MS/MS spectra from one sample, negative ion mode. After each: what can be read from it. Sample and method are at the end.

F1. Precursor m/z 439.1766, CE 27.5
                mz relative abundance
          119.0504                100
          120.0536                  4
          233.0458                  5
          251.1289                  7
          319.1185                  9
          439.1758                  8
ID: C25H27O7-; most likely C25H28O7 as [M-H]-. No structure assigned. Likely class: Flavonoids.
Assigned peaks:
439.1758 = precursor
319.1185 = C17H19O6- (loss of C8H8O)
251.1289 = C14H19O4- (loss of C11H8O3)
233.0458 = C12H9O5-
119.0504 = C8H7O-

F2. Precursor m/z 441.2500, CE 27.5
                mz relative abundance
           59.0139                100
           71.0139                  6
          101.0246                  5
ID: Ion formula C23H37O8-; adduct and structure open.
Assigned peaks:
101.0246 = C4H5O3-
71.0139 = C3H3O2-
59.0139 = C2H3O2-

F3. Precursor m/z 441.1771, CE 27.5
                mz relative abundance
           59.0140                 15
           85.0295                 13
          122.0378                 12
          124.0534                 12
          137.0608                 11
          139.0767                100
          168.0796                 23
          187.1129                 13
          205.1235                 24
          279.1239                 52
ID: C21H29O10-; most likely C21H30O10 as [M-H]-. No structure assigned. Likely class: Prenol lipids.
Assigned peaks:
279.1239 = C15H19O5- (loss of C6H10O5)
205.1235 = C13H17O2-
187.1129 = C13H15O-
168.0796 = C9H12O3-•
139.0767 = C8H11O2-
137.0608 = C8H9O2-
124.0534 = C7H8O2-•
122.0378 = C7H6O2-•
85.0295 = C4H5O2-
59.0140 = C2H3O2-

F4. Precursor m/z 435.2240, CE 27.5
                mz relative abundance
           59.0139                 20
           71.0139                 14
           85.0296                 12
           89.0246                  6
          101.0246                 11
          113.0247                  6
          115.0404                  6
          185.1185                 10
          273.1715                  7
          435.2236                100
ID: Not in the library, but it fragments like a known compound (CC(O)C=CC1C(C)C(OC2OC(CO)C(O)C(O)C2O)C(O)CC1(C)C) offset by +46.0055 = +CH2O2. 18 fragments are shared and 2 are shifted. So [M-H]- of C20H36O10. The scaffold is a hypothesis.
Assigned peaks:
435.2236 = precursor
273.1715 = C14H25O5- (loss of C6H10O5)
113.0247 = C5H5O3-
101.0246 = C4H5O3-
89.0246 = C3H5O3-
85.0296 = C4H5O2-
71.0139 = C3H3O2-
59.0139 = C2H3O2-

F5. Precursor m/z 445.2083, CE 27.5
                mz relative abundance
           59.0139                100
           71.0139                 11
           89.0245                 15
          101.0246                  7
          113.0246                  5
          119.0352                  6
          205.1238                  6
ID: C21H33O10-; most likely C21H34O10 as [M-H]-. No structure assigned. Likely class: Prenol lipids.
Assigned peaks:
205.1238 = C13H17O2-
119.0352 = C4H7O4-
113.0246 = C5H5O3-
101.0246 = C4H5O3-
89.0245 = C3H5O3-
71.0139 = C3H3O2-
59.0139 = C2H3O2-
Ranked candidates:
CC(C=CC1(O)C(C)(C)CC(OC2OC(CO)C(O)C(O)C2O)CC1(C)O)=CC(=O)O as [M-H]- 0.05
CC(=O)C=CC=C1C(C)(C)CC(OC2OC(CO)C(O)C(O)C2O)CC1(C)O as [M+HCOO]- 0.04
CC(=CCC(COC1OC(CO)C(O)C(O)C1O)C(C)C(=O)O)CC1CC(C)C(=O)O1 as [M-H]- 0.03
not listed 0.88

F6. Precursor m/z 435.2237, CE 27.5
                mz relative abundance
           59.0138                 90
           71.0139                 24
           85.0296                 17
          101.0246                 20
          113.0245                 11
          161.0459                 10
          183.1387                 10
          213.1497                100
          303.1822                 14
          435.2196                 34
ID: Ion formula C20H35O10-; adduct and structure open. Likely class: Fatty Acyls.
Assigned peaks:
435.2196 = precursor
303.1822 = C15H27O6- (loss of C5H8O4)
213.1497 = C12H21O3-
183.1387 = C11H19O2-
161.0459 = C6H9O5-
113.0245 = C5H5O3-
101.0246 = C4H5O3-
85.0296 = C4H5O2-
71.0139 = C3H3O2-
59.0138 = C2H3O2-

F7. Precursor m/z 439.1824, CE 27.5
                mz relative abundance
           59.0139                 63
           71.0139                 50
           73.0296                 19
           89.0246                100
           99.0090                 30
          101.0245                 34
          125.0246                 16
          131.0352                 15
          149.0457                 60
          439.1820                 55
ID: Ion formula C18H31O12-; adduct and structure open.
Assigned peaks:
439.1820 = precursor
149.0457 = C5H9O5-
131.0352 = C5H7O4-
125.0246 = C6H5O3-
101.0245 = C4H5O3-
99.0090 = C4H3O3-
89.0246 = C3H5O3-
73.0296 = C3H5O2-
71.0139 = C3H3O2-
59.0139 = C2H3O2-

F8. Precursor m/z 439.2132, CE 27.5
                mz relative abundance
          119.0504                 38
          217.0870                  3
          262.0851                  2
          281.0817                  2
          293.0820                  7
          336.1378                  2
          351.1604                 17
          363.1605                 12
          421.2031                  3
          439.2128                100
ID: C26H31O6-; most likely C26H32O6 as [M-H]-. No structure assigned.
Assigned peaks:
439.2128 = precursor
421.2031 = C26H29O5- (loss of H2O)
363.1605 = C23H23O4- (loss of C3H8O2)
351.1604 = C22H23O4- (loss of C4H8O2)
293.0820 = C18H13O4- (loss of C8H18O2)
281.0817 = C17H13O4- (loss of C9H18O2)
217.0870 = C13H13O3-
119.0504 = C8H7O-

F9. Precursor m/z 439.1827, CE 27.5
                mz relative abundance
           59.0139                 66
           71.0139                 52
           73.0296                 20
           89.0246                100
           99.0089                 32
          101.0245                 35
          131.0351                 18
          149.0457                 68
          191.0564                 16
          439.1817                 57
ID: Ion formula C18H31O12-; adduct and structure open.
Assigned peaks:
439.1817 = precursor
191.0564 = C7H11O6-
149.0457 = C5H9O5-
131.0351 = C5H7O4-
101.0245 = C4H5O3-
99.0089 = C4H3O3-
89.0246 = C3H5O3-
73.0296 = C3H5O2-
71.0139 = C3H3O2-
59.0139 = C2H3O2-

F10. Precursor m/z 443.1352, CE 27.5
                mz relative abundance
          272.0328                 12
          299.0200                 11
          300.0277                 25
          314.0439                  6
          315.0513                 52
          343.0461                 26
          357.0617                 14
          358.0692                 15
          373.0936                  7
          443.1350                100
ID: C23H23O9-; most likely C23H24O9 as [M-H]-. No structure assigned. Likely class: Flavonoids.
Assigned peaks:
443.1350 = precursor
373.0936 = C19H17O8- (loss of C4H6O)
358.0692 = C18H14O8-•
357.0617 = C18H13O8- (loss of C5H10O)
343.0461 = C17H11O8- (loss of C6H12O)
315.0513 = C16H11O7- (loss of C7H12O2)
314.0439 = C16H10O7-•
300.0277 = C15H8O7-•
272.0328 = C14H8O6-•

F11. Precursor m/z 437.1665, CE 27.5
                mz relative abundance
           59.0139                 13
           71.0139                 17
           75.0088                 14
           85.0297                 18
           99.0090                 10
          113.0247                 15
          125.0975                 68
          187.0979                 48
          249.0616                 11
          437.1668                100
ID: Ion formula C18H29O12-; adduct and structure open. Likely class: Fatty Acyls.
Assigned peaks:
437.1668 = precursor
249.0616 = C9H13O8- (loss of C9H16O4)
187.0979 = C9H15O4-
125.0975 = C8H13O-
113.0247 = C5H5O3-
99.0090 = C4H3O3-
85.0297 = C4H5O2-
75.0088 = C2H3O3-
71.0139 = C3H3O2-
59.0139 = C2H3O2-

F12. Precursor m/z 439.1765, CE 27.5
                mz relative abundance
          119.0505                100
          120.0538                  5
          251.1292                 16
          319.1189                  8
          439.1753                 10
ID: C25H27O7-; most likely C25H28O7 as [M-H]-. No structure assigned. Likely class: Flavonoids.
Assigned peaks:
439.1753 = precursor
319.1189 = C17H19O6- (loss of C8H8O)
251.1292 = C14H19O4- (loss of C11H8O3)
119.0505 = C8H7O-

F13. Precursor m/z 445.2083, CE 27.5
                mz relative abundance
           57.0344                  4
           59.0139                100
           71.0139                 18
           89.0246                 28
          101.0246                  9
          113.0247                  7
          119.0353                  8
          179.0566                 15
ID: C21H33O10-; most likely C21H34O10 as [M-H]-. No structure assigned. Likely class: Prenol lipids.
Assigned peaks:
179.0566 = C6H11O6-
119.0353 = C4H7O4-
113.0247 = C5H5O3-
101.0246 = C4H5O3-
89.0246 = C3H5O3-
71.0139 = C3H3O2-
59.0139 = C2H3O2-
57.0344 = C3H5O-
Ranked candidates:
CC(C=CC1(O)C(C)(C)CC(OC2OC(CO)C(O)C(O)C2O)CC1(C)O)=CC(=O)O as [M-H]- 0.05
CC(=O)C=CC=C1C(C)(C)CC(OC2OC(CO)C(O)C(O)C2O)CC1(C)O as [M+HCOO]- 0.04
CC(=CCC(COC1OC(CO)C(O)C(O)C1O)C(C)C(=O)O)CC1CC(C)C(=O)O1 as [M-H]- 0.03
not listed 0.88

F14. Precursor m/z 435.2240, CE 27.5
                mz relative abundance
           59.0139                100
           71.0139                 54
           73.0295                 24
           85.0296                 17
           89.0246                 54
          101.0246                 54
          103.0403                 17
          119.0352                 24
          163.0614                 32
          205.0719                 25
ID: Level 3: related to the [M-H]- ion of Geranyl 6-O-alpha-L-arabinofuranosyl-beta-D-glucopyranoside, CC(C)=CCCC(C)=CCOC1OC(COC2OC(CO)C(O)C2O)C(O)C(O)C1O, with -C (-12.0000 Da). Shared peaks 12, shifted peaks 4. So [M-H]- of C20H36O10. The formula is firmer than the structure.
Assigned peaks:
119.0352 = C4H7O4-
101.0246 = C4H5O3-
89.0246 = C3H5O3-
85.0296 = C4H5O2-
73.0295 = C3H5O2-
71.0139 = C3H3O2-
59.0139 = C2H3O2-

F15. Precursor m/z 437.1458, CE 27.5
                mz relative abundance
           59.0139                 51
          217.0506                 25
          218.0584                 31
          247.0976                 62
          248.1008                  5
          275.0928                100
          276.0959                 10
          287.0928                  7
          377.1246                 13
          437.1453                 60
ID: Ion formula C21H25O10-; adduct and structure open.
Assigned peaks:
437.1453 = precursor
377.1246 = C19H21O8- (loss of C2H4O2)
287.0928 = C16H15O5- (loss of C5H10O5)
275.0928 = C15H15O5- (loss of C6H10O5)
247.0976 = C14H15O4- (loss of C7H10O6)
218.0584 = C12H10O4-•
217.0506 = C12H9O4-
59.0139 = C2H3O2-

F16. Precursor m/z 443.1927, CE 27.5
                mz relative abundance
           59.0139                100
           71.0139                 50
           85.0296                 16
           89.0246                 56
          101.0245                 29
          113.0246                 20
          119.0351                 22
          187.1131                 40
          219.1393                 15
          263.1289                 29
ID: C21H31O10-; most likely C21H32O10 as [M-H]-. No structure assigned.
Assigned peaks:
263.1289 = C15H19O4- (loss of C6H12O6)
219.1393 = C14H19O2-
187.1131 = C13H15O-
119.0351 = C4H7O4-
113.0246 = C5H5O3-
101.0245 = C4H5O3-
89.0246 = C3H5O3-
85.0296 = C4H5O2-
71.0139 = C3H3O2-
59.0139 = C2H3O2-

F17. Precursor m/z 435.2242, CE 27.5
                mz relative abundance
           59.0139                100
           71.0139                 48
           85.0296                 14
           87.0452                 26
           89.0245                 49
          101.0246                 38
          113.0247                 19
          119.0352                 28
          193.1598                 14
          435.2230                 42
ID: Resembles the [M-H]- spectrum of Geranyl 6-O-alpha-L-arabinofuranosyl-beta-D-glucopyranoside (CC(C)=CCCC(C)=CCOC1OC(COC2OC(CO)C(O)C2O)C(O)C(O)C1O, m/z 447.2236); the precursor differs by -C. 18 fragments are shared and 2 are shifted. That gives C20H36O10 ([M-H]-). The link is tentative.
Assigned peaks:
435.2230 = precursor
119.0352 = C4H7O4-
113.0247 = C5H5O3-
101.0246 = C4H5O3-
89.0245 = C3H5O3-
85.0296 = C4H5O2-
71.0139 = C3H3O2-
59.0139 = C2H3O2-

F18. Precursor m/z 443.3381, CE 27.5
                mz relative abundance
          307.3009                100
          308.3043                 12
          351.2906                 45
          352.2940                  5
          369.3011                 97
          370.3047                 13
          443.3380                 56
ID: Ion formula C25H47O6-; adduct and structure open.
Assigned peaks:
443.3380 = precursor
369.3011 = C22H41O4- (loss of C3H6O2)
351.2906 = C22H39O3- (loss of C3H8O3)
307.3009 = C21H39O- (loss of C4H8O5)

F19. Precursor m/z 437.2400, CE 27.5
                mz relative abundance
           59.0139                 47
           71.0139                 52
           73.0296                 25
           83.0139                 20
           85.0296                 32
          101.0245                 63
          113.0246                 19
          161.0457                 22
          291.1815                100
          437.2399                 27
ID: Ion formula C20H37O10-; adduct and structure open. Likely class: Fatty Acyls.
Assigned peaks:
437.2399 = precursor
291.1815 = C14H27O6- (loss of C6H10O4)
161.0457 = C6H9O5-
113.0246 = C5H5O3-
101.0245 = C4H5O3-
85.0296 = C4H5O2-
83.0139 = C4H3O2-
73.0296 = C3H5O2-
71.0139 = C3H3O2-
59.0139 = C2H3O2-

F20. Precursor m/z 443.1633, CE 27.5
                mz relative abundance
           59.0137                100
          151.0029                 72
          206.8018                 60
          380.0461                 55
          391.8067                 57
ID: No annotation.

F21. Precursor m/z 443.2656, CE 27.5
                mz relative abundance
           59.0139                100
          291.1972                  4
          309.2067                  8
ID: Ion formula C23H39O8-; adduct and structure open.
Assigned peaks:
309.2067 = C18H29O4- (loss of C5H10O4)
291.1972 = C18H27O3- (loss of C5H12O5)
59.0139 = C2H3O2-

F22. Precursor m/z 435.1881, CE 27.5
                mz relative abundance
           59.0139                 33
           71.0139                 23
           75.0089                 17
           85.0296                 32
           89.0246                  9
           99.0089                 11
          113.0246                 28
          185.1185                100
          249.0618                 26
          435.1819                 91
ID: No confident match or formula.

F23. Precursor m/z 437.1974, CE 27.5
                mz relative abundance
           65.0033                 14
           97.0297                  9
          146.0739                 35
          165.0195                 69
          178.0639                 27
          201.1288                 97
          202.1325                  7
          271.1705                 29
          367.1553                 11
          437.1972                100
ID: Ion formula C26H29O6-; adduct and structure open. Likely class: Flavonoids.
Assigned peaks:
437.1972 = precursor
367.1553 = C22H23O5- (loss of C4H6O)
271.1705 = C18H23O2- (loss of C8H6O4)
201.1288 = C14H17O-
178.0639 = C10H10O3-•
165.0195 = C8H5O4-
146.0739 = C10H10O-•
97.0297 = C5H5O2-
65.0033 = C4HO-

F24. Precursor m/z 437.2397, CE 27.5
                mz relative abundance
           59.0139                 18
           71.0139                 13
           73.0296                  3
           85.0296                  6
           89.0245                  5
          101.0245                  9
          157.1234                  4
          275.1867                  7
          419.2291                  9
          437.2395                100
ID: C20H37O10-; most likely C20H38O10 as [M-H]-. No structure assigned.
Assigned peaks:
437.2395 = precursor
419.2291 = C20H35O9- (loss of H2O)
275.1867 = C14H27O5- (loss of C6H10O5)
157.1234 = C9H17O2-
101.0245 = C4H5O3-
89.0245 = C3H5O3-
85.0296 = C4H5O2-
73.0296 = C3H5O2-
71.0139 = C3H3O2-
59.0139 = C2H3O2-

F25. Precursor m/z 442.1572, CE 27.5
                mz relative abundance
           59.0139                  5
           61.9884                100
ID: Precursor ion composition C16H28NO13-; no structure assigned.
Assigned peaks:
59.0139 = C2H3O2-

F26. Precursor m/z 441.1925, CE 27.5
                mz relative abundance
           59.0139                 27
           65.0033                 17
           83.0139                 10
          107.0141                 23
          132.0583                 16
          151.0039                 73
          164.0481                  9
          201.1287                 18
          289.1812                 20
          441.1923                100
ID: Ion formula C25H29O7-; adduct and structure open. Likely class: Flavonoids.
Assigned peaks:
441.1923 = precursor
289.1812 = C18H25O3- (loss of C7H4O4)
201.1287 = C14H17O-
164.0481 = C9H8O3-•
132.0583 = C9H8O-•
83.0139 = C4H3O2-
65.0033 = C4HO-
59.0139 = C2H3O2-

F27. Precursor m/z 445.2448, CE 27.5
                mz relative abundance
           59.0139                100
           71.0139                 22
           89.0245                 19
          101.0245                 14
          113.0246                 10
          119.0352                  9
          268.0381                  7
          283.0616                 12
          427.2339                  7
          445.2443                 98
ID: Level 3: related to the [M-H]- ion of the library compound, CC1=C(COC2OC(CO)C(O)C(O)C2O)C(C(CO)C(=O)O)CC1, with +C6H12 (+84.0939 Da). (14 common, 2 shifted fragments) Likely C22H38O9, observed as [M-H]-. The link is tentative.
Assigned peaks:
445.2443 = precursor
427.2339 = C22H35O8- (loss of H2O)
119.0352 = C4H7O4-
113.0246 = C5H5O3-
101.0245 = C4H5O3-
89.0245 = C3H5O3-
71.0139 = C3H3O2-
59.0139 = C2H3O2-

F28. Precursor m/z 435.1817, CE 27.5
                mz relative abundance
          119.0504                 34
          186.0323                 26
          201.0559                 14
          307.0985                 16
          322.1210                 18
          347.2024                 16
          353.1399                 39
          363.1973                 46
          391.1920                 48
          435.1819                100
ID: C26H27O6-; most likely C26H28O6 as [M-H]-. No structure assigned.
Assigned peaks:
435.1819 = precursor
391.1920 = C25H27O4- (loss of CO2)
363.1973 = C24H27O3- (loss of C2O3)
353.1399 = C21H21O5- (loss of C5H6O)
347.2024 = C24H27O2- (loss of C2O4)
322.1210 = C20H18O4-•
307.0985 = C19H15O4- (loss of C7H12O2)
201.0559 = C12H9O3-
186.0323 = C11H6O3-•
119.0504 = C8H7O-

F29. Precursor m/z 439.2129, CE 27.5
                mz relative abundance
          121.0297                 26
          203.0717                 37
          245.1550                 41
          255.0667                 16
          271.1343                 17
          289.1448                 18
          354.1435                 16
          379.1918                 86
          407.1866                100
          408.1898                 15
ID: Ion formula C26H31O6-; adduct and structure open.
Assigned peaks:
407.1866 = C25H27O5- (loss of CH4O)
379.1918 = C24H27O4- (loss of C2H4O2)
289.1448 = C17H21O4- (loss of C9H10O2)
271.1343 = C17H19O3- (loss of C9H12O3)
255.0667 = C15H11O4- (loss of C11H20O2)
245.1550 = C16H21O2- (loss of C10H10O4)
203.0717 = C12H11O3-
121.0297 = C7H5O2-

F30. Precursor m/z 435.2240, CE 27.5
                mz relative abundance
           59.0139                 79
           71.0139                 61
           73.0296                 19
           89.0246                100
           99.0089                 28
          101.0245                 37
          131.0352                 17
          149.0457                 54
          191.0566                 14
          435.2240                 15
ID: C20H35O10-; most likely C20H36O10 as [M-H]-. No structure assigned.
Assigned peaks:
435.2240 = precursor
191.0566 = C7H11O6-
149.0457 = C5H9O5-
131.0352 = C5H7O4-
101.0245 = C4H5O3-
99.0089 = C4H3O3-
89.0246 = C3H5O3-
73.0296 = C3H5O2-
71.0139 = C3H3O2-
59.0139 = C2H3O2-

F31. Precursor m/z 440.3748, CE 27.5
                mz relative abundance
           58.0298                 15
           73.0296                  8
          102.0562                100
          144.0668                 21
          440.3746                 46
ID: C26H50NO4-; most likely C26H51NO4 as [M-H]-. No structure assigned. Likely class: Carboxylic acids and derivatives.
Assigned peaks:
440.3746 = precursor
144.0668 = C6H10NO3-
102.0562 = C4H8NO2-
73.0296 = C3H5O2-
58.0298 = C2H4NO-

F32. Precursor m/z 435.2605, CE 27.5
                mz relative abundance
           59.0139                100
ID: Best ion formula, uncertain: C21H39O9-.
Assigned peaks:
59.0139 = C2H3O2-

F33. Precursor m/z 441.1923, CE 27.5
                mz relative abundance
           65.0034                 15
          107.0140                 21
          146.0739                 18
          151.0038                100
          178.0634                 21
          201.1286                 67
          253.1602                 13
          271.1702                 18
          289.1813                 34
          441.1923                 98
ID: Ion formula C25H29O7-; adduct and structure open. Likely class: Flavonoids.
Assigned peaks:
441.1923 = precursor
289.1813 = C18H25O3- (loss of C7H4O4)
271.1702 = C18H23O2- (loss of C7H6O5)
253.1602 = C18H21O- (loss of C7H8O6)
201.1286 = C14H17O-
178.0634 = C10H10O3-•
146.0739 = C10H10O-•
65.0034 = C4HO-

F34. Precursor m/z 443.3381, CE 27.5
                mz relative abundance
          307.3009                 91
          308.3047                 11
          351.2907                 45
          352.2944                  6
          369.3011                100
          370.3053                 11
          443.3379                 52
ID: Ion formula C25H47O6-; adduct and structure open.
Assigned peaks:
443.3379 = precursor
369.3011 = C22H41O4- (loss of C3H6O2)
351.2907 = C22H39O3- (loss of C3H8O3)
307.3009 = C21H39O- (loss of C4H8O5)

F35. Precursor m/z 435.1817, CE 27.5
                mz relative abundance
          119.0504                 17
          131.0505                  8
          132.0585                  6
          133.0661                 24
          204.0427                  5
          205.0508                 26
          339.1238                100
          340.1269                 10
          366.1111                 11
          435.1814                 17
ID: C26H27O6-; most likely C26H28O6 as [M-H]-. No structure assigned.
Assigned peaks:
435.1814 = precursor
366.1111 = C21H18O6-•
339.1238 = C20H19O5- (loss of C6H8O)
205.0508 = C11H9O4-
133.0661 = C9H9O-
131.0505 = C9H7O-
119.0504 = C8H7O-

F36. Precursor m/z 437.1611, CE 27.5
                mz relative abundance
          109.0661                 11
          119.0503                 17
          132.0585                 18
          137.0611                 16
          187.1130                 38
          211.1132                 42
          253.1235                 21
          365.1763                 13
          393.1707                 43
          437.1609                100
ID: C25H25O7-; most likely C25H26O7 as [M-H]-. No structure assigned.
Assigned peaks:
437.1609 = precursor
393.1707 = C24H25O5- (loss of CO2)
365.1763 = C23H25O4- (loss of C2O3)
253.1235 = C17H17O2- (loss of C8H8O5)
211.1132 = C15H15O-
187.1130 = C13H15O-
137.0611 = C8H9O2-
132.0585 = C9H8O-•
119.0503 = C8H7O-
109.0661 = C7H9O-

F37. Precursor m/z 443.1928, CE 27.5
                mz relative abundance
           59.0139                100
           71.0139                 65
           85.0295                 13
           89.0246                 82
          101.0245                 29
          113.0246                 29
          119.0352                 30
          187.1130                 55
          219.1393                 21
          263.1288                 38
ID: C21H31O10-; most likely C21H32O10 as [M-H]-. No structure assigned.
Assigned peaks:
263.1288 = C15H19O4- (loss of C6H12O6)
219.1393 = C14H19O2-
187.1130 = C13H15O-
119.0352 = C4H7O4-
113.0246 = C5H5O3-
101.0245 = C4H5O3-
89.0246 = C3H5O3-
85.0295 = C4H5O2-
71.0139 = C3H3O2-
59.0139 = C2H3O2-

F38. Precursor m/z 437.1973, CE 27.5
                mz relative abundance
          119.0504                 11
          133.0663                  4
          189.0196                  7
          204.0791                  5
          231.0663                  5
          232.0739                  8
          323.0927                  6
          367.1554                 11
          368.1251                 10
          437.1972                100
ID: C26H29O6-; most likely C26H30O6 as [M-H]-. No structure assigned.
Assigned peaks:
437.1972 = precursor
367.1554 = C22H23O5- (loss of C4H6O)
323.0927 = C19H15O5- (loss of C7H14O)
232.0739 = C13H12O4-•
231.0663 = C13H11O4-
204.0791 = C12H12O3-•
133.0663 = C9H9O-
119.0504 = C8H7O-
Ranked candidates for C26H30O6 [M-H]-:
C=C(C)C(O)Cc1c(O)c(CC=C(C)C)c(O)c2c1OC(c1ccc(OC)cc1)CC2=O (in silico) 0.10
not listed 0.90

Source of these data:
Organism listed for the study: Rhynchosia volubilis
MS platform: Q Exactive
Study: Reference metabolome of Rhynchosia volubilis, several tissues, redundant spectra removed
